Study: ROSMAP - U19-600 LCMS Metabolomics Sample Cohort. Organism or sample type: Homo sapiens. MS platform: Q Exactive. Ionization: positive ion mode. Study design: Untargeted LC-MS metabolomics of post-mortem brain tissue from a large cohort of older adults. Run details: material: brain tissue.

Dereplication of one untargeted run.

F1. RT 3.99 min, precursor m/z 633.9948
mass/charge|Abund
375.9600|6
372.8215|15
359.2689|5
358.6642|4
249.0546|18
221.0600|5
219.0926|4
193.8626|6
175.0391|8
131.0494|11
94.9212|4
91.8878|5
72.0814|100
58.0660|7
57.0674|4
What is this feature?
No confident match or formula.

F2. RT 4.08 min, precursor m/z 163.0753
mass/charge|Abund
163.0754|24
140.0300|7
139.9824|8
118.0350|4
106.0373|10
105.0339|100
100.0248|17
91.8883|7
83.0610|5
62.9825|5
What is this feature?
The ion is C10H11O2+. Confidence 0.94.
Assigned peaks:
  163.0754: C10H11O2+ (precursor)
  105.0339: C7H5O+

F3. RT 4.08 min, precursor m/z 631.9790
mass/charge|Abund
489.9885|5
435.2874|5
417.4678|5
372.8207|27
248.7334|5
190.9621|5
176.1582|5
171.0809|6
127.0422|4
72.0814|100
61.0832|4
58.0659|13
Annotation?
Unknown.

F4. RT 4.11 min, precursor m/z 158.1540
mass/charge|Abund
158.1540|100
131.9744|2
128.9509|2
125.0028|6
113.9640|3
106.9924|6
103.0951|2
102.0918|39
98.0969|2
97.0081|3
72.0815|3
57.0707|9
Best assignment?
The ion is C9H20NO+. Confidence 1.00.
Assigned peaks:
  158.1540: C9H20NO+ (precursor)
  102.0918: C5H12NO+
  98.0969: C6H12N+
  72.0815: C4H10N+
  57.0707: C4H9+

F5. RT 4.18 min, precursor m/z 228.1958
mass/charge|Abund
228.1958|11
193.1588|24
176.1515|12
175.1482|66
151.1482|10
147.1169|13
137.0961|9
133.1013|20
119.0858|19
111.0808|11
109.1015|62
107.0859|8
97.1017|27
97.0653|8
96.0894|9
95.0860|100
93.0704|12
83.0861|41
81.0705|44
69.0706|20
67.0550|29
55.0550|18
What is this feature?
The ion is C13H26NO2+. Class: Fatty Acyls. Confidence 1.00.
Assigned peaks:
  228.1958: C13H26NO2+ (precursor)
  193.1588: C13H21O+
  175.1482: C13H19+
  151.1482: C11H19+
  147.1169: C11H15+
  133.1013: C10H13+
  119.0858: C9H11+
  111.0808: C7H11O+
  109.1015: C8H13+
  107.0859: C8H11+
  97.1017: C7H13+
  97.0653: C6H9O+
  95.0860: C7H11+
  93.0704: C7H9+
  83.0861: C6H11+
  81.0705: C6H9+
  69.0706: C5H9+
  67.0550: C5H7+
  55.0550: C4H7+

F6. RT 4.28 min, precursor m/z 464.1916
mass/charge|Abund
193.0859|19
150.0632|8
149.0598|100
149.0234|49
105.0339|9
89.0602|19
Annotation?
Likely formula C23H26O9 ([M+NH4]+, ion C23H30NO9+). Class: Benzene and substituted derivatives. Confidence 0.99.
Assigned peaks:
  193.0859: C11H13O3+
  149.0598: C9H9O2+
  149.0234: C8H5O3+
  105.0339: C7H5O+
  89.0602: C4H9O2+
Chance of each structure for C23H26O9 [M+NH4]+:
  O=C(OCCOCCOC(=O)c1ccccc1C(=O)OCCOCCO)c1ccccc1 (in silico) 0.23
  something else 0.77

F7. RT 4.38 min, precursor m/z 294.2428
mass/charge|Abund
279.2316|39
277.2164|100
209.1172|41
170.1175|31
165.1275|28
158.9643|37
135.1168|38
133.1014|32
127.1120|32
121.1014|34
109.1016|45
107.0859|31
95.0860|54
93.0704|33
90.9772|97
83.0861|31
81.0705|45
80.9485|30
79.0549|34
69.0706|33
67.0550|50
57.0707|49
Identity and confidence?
The ion is C18H32NO2+. Confidence 1.00.
Assigned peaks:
  277.2164: C18H29O2+
  170.1175: C9H16NO2+
  165.1275: C11H17O+
  135.1168: C10H15+
  133.1014: C10H13+
  127.1120: C8H15O+
  121.1014: C9H13+
  109.1016: C8H13+
  107.0859: C8H11+
  95.0860: C7H11+
  93.0704: C7H9+
  83.0861: C6H11+
  81.0705: C6H9+
  79.0549: C6H7+
  69.0706: C5H9+
  67.0550: C5H7+
  57.0707: C4H9+

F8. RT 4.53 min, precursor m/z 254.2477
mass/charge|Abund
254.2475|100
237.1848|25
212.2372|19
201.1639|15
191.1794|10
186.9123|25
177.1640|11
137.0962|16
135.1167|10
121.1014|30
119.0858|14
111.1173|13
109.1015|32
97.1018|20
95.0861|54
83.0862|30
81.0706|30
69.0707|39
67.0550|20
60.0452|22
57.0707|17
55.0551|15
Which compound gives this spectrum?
The ion is C16H32NO+. Confidence 1.00.
Assigned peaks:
  254.2475: C16H32NO+ (precursor)
  212.2372: C14H30N+
  191.1794: C14H23+
  177.1640: C13H21+
  137.0962: C9H13O+
  135.1167: C10H15+
  121.1014: C9H13+
  119.0858: C9H11+
  111.1173: C8H15+
  109.1015: C8H13+
  97.1018: C7H13+
  95.0861: C7H11+
  83.0862: C6H11+
  81.0706: C6H9+
  69.0707: C5H9+
  67.0550: C5H7+
  60.0452: C2H6NO+
  57.0707: C4H9+
  55.0551: C4H7+
